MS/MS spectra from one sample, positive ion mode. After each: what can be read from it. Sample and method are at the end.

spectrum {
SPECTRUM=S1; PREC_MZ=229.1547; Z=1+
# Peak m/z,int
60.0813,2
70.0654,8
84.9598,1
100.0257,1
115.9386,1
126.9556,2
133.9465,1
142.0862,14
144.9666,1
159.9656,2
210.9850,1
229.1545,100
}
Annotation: Ion formula C11H21N2O3+; adduct and structure open. Likely class: Carboxylic acids and derivatives. Confidence 0.99. Retention 0.3 min.
Candidates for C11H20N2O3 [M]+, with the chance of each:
- 15% Tmap, CC(C(=O)N1CCCC1C(=O)[O-])[N+](C)(C)C
- 85% other

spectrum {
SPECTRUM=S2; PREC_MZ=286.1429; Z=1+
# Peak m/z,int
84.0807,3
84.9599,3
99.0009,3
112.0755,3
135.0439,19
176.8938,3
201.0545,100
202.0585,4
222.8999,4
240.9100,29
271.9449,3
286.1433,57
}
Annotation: Ion formula C17H20NO3+; adduct and structure open. Confidence 1.00. Retention 6.3 min.

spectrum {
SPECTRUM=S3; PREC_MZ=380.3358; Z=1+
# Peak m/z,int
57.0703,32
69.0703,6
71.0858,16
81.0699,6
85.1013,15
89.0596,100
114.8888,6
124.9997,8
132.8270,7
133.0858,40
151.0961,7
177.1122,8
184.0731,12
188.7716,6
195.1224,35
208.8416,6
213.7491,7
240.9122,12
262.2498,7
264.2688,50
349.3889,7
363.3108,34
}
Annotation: Ion formula C20H46NO5+; adduct and structure open. Confidence 0.98. Retention 8.2 min.

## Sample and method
Sample origin: Homo sapiens
Instrument: Q Exactive
Material: serum (NIST SRM 1950)
Extract: 80% ethanol
Dose: dilution factor 125
Method: Kinetex 1.7 um C18
Project: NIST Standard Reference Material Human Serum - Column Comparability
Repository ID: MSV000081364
